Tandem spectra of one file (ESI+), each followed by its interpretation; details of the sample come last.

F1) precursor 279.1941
strong, over 20%: 67.054 [C5H7+] / 69.070 [C5H9+] / 81.069 [C6H9+] / 83.049 [C5H7O+] / 93.069 [C7H9+] / 95.085 [C7H11+] / 107.085 [C8H11+] / 109.101 [C8H13+] / 111.043 [C6H7O2+] / 121.100 [C9H13+] / 123.116 [C9H15+] / 135.116 [C10H15+] / 223.204 / 279.195 [precursor]. weak, up to 20%: 79.054 [C6H7+] / 83.085 [C6H11+] / 133.100 [C10H13+] / 149.132 [C11H17+].
ID: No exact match. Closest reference: FA 17:2;O ([M+H-H2O]+ 265.2162), shifted by +13.9793 (+O -H2). Ion formula C17H27O3+. Probably CH2 oxidized to a carbonyl; the site is not known. Treat the relationship as a lead only. RT 10.4 min.

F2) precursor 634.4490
strong, over 20%: 71.085 [C5H11+] / 85.101 [C6H13+] / 89.059 [C4H9O2+] / 133.085 [C6H13O3+] / 177.111 [C8H17O4+] / 247.204 [C17H27O+] / 291.230 [C19H31O2+]. weak, up to 20%: 57.070 [C4H9+] / 87.044 [C4H7O2+] / 97.101 / 121.064 [C8H9O+] / 125.095 / 147.080 [C10H11O+] / 165.090 [C10H13O2+] / 415.230 / 454.359 / 617.423 [C33H61O10+] / 634.449 [precursor].
ID: Level 3: C33H60O10 | [M+NH4]+ | Nonoxynol-9 or isomer | CCCCCCCCCc1ccc(OCCOCCOCCOCCOCCOCCOCCOCCOCCO)cc1. RT 10.4 min.

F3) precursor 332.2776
strong, over 20%: 55.054 [C4H7+] / 57.070 [C4H9+] / 58.065 / 69.070 [C5H9+] / 71.085 [C5H11+] / 81.069 [C6H9+] / 83.085 [C6H11+] / 91.054 [C7H7+] / 95.085 [C7H11+] / 97.101 [C7H13+] / 109.101 [C8H13+] / 129.127 [C8H17O+] / 189.111 [C9H17O4+] / 240.267 [C16H34N+] / 251.199 [C16H27O2+] / 283.225 [C17H31O3+] / 314.276. weak, up to 20%: 205.194 [C15H25+].
ID: The ion is C18H38NO4+. Class: Fatty Acyls. RT 10.4 min.

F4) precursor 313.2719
strong, over 20%: 57.070 [C4H9+] / 71.085 [C5H11+] / 85.101 [C6H13+] / 313.272 [precursor]. weak, up to 20%: 55.054 [C4H7+] / 57.033 [C3H5O+] / 67.054 [C5H7+] / 69.070 [C5H9+] / 81.069 [C6H9+] / 83.085 [C6H11+] / 89.059 / 95.085 [C7H11+] / 97.101 [C7H13+] / 103.075 [C5H11O2+] / 109.101 [C8H13+] / 123.116 [C9H15+] / 239.236 [C16H31O+] / 257.246 [C16H33O2+].
ID: The ion is C19H37O3+. Class: Glycerolipids. RT 10.4 min.

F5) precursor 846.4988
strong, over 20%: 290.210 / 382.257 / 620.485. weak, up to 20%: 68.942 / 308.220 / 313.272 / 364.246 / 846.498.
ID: No annotation. RT 10.4 min.

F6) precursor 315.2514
strong, over 20%: 55.054 [C4H7+] / 83.085 [C6H11+] / 97.101 [C7H13+] / 111.080 [C7H11O+] / 129.127 [C8H17O+] / 189.111 [C9H17O4+]. weak, up to 20%: 69.070 [C5H9+] / 81.069 [C6H9+] / 95.085 [C7H11+] / 109.101 [C8H13+] / 121.101 [C9H13+] / 123.116 [C9H15+] / 135.116 [C10H15+] / 139.075 [C8H11O2+] / 157.085 [C8H13O3+] / 205.194 [C15H25+] / 233.189 [C16H25O+] / 251.199 [C16H27O2+].
ID: The ion is C18H35O4+. RT 10.4 min.

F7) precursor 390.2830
strong, over 20%: 97.101 [C7H13+] / 125.095 [C8H13O+] / 139.111 [C9H15O+] / 203.127 [C10H19O4+] / 217.142 [C11H21O4+]. weak, up to 20%: 69.070 [C5H9+] / 81.069 [C6H9+] / 83.085 [C6H11+] / 93.069 [C7H9+] / 107.085 [C8H11+] / 121.101 [C9H13+] / 135.080 [C9H11O+] / 153.090 [C9H13O2+] / 157.121 [C9H17O2+] / 189.111 [C9H17O4+] / 291.230 [C19H31O2+] / 323.257 / 359.241 [C19H35O6+].
ID: The ion is C20H40NO6+. Class: Fatty Acyls. RT 10.4 min.

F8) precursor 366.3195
strong, over 20%: 57.070 [C4H9+] / 71.085 [C5H11+] / 89.059 / 133.085 / 195.122 [C8H19O5+] / 349.295. weak, up to 20%: 73.064 [C4H9O+] / 81.070 [C6H9+] / 85.101 [C6H13+] / 107.070 [C4H11O3+] / 109.100 [C8H13+] / 151.096 [C6H15O4+] / 177.111.
ID: Ion C19H44NO5+, likely [M+NH4]+ of C19H40O5; structure open. Class: Organooxygen compounds. RT 10.4 min.
Candidates for C19H40O5 [M+NH4]+, with the chance of each: 50% 2-[2-[2-(2-undecoxyethoxy)ethoxy]ethoxy]ethanol, CCCCCCCCCCCOCCOCCOCCOCCO; 4% 2-[2-[2-[2-(9-methyldecoxy)ethoxy]ethoxy]ethoxy]ethanol, CC(C)CCCCCCCCOCCOCCOCCOCCO; 46% not listed

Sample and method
Listed for the study as a whole: environmental samples, Synechococcus
Mass spectrometer: Q Exactive Plus
Preparation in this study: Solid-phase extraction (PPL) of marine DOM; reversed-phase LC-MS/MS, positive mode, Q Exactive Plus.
Sample metadata: material: marine dissolved organic matter mixed with algal extract; method: positive mode MS2, Q Exactive Plus
Dataset: DOM Inter-Laboratory-LCMS-2021-Lab030
MassIVE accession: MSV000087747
